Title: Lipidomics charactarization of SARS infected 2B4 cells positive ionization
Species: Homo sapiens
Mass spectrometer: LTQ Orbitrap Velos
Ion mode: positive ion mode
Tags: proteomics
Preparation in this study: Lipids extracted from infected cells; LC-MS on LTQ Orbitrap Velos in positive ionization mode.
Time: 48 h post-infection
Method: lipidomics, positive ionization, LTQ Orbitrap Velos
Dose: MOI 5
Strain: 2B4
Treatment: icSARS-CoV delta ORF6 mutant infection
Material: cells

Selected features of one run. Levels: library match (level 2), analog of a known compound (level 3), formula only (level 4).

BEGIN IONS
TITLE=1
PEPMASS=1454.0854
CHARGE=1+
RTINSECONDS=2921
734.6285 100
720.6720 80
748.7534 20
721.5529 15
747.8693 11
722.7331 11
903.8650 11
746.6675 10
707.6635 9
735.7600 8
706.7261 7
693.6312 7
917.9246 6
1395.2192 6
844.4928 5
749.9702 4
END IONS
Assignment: Unassigned.

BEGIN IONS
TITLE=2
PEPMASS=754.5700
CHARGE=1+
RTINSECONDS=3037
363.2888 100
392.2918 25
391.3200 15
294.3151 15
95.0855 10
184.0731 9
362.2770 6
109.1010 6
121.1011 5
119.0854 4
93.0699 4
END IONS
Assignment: Main product ions: 392.2918 C20H43NO4P+, 391.3200 C25H43O3+, 363.2888 C23H39O3+. The ion is C43H81NO7P+. Class: Glycerophospholipids. Confidence 1.00.

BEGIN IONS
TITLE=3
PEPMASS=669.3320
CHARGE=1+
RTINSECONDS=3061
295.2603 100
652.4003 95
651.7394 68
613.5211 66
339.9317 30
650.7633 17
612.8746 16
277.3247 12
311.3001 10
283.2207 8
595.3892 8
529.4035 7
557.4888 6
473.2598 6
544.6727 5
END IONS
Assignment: Unassigned.

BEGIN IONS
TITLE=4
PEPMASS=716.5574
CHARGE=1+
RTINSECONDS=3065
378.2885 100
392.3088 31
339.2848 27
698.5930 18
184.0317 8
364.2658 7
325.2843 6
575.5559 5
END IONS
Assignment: The ion is C40H79NO7P+. Class: Glycerophospholipids. Confidence 0.98.

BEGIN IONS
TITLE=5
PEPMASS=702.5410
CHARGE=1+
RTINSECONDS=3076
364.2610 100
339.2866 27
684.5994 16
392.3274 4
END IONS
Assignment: Likely formula C39H76NO7P ([M+H]+, ion C39H77NO7P+). Confidence 0.91.

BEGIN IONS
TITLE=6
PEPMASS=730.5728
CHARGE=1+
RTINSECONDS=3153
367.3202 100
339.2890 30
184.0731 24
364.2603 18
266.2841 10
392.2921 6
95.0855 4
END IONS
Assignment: Peaks explained: 367.3202 C23H43O3+, 364.2603 C18H39NO4P+, 339.2890 C21H39O3+, 184.0731 C5H15NO4P+. The ion is C41H81NO7P+. Class: Glycerophospholipids. Confidence 0.99.

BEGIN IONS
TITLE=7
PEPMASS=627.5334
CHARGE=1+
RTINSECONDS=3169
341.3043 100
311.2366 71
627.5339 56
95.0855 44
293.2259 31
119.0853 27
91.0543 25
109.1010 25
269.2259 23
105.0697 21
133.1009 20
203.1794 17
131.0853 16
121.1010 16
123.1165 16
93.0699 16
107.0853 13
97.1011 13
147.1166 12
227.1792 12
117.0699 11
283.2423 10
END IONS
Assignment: Likely formula C41H72O5 ([M+H-H2O]+, ion C41H71O4+). Confidence 0.95.

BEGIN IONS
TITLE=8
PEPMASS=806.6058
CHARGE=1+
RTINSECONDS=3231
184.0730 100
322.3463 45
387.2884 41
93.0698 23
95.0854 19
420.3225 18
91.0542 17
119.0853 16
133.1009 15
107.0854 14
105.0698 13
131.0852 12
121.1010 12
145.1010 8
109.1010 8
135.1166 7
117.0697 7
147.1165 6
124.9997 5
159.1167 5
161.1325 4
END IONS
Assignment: Fragments: 387.2884 C25H39O3+, 322.3463 C22H44N+, 184.0730 C5H15NO4P+. The ion is C47H85NO7P+. Confidence 0.93.

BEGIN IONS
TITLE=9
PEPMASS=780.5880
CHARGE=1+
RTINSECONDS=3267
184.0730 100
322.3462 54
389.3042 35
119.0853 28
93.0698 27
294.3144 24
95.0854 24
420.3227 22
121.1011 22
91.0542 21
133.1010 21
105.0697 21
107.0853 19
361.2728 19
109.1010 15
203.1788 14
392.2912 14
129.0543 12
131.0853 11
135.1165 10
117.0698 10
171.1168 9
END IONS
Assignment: The ion is C45H83NO7P+. Confidence 1.00.

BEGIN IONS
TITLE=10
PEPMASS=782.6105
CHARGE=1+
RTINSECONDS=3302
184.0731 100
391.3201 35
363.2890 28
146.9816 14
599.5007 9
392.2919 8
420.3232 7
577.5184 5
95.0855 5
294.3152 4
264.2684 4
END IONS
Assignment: No confident match or formula.

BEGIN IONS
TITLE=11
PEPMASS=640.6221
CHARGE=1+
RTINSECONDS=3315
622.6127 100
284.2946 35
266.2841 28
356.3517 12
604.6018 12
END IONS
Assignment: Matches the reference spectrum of Cer 40:0;O3: C40H81NO4, ion [M+H]+. Only the total of carbons and double bonds is known. Compound class: ceramide.

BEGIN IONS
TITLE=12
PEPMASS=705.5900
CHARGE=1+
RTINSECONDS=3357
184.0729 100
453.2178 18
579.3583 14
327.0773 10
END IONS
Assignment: Fragments are those of a sphingomyelin. Mass fits SM 34:0;O2, C39H81N2O6P, as [M+H]+.

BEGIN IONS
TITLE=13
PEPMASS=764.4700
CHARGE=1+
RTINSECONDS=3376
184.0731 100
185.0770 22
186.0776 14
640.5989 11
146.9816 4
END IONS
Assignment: No annotation.

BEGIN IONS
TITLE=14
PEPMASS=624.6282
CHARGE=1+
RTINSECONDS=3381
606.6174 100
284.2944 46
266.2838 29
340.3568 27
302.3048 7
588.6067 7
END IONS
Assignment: Assigned ions: 606.6174 C40H80NO2+, 340.3568 C22H46NO+, 284.2944 C18H38NO+, 266.2838 C18H36N+. Likely formula C40H81NO3 ([M+H]+, ion C40H82NO3+). Class: Sphingolipids. Confidence 1.00.

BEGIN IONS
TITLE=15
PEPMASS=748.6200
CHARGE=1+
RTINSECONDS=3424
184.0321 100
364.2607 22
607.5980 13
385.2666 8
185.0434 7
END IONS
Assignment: No annotation.

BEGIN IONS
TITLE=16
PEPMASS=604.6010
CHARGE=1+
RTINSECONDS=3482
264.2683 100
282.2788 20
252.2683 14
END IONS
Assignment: ceramide; Cer 18:1;O2/22:0; C40H79NO3; [M+H-H2O]+.

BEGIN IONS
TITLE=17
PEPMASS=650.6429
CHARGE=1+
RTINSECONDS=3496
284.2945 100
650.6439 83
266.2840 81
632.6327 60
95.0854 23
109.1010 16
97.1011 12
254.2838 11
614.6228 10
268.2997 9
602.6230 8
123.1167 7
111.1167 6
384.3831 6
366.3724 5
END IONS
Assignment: Peaks explained: 632.6327 C42H82NO2+, 284.2945 C18H38NO+, 266.2840 C18H36N+, 95.0854 C7H11+. The ion is C42H84NO3+. Confidence 1.00.

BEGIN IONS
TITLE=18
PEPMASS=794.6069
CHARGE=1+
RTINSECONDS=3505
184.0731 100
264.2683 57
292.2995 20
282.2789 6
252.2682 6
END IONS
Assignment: ether phosphatidylcholine; PC O-38:5; C46H84NO7P; [M+H]+. Sum composition; the individual chains are not resolved.

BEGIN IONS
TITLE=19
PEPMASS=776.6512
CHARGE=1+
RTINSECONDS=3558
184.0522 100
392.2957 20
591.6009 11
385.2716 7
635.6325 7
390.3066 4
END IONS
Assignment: [M+H]+ of PC O-36:0, C44H90NO7P. Confidence 0.90.

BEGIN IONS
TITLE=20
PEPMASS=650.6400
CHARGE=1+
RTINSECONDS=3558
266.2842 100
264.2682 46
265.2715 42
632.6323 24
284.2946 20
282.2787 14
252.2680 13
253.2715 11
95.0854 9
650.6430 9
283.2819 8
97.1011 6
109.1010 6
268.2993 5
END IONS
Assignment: Cer 18:1;O2/24:0, C42H83NO3, [M+H]+; ceramide by its class-specific fragments.
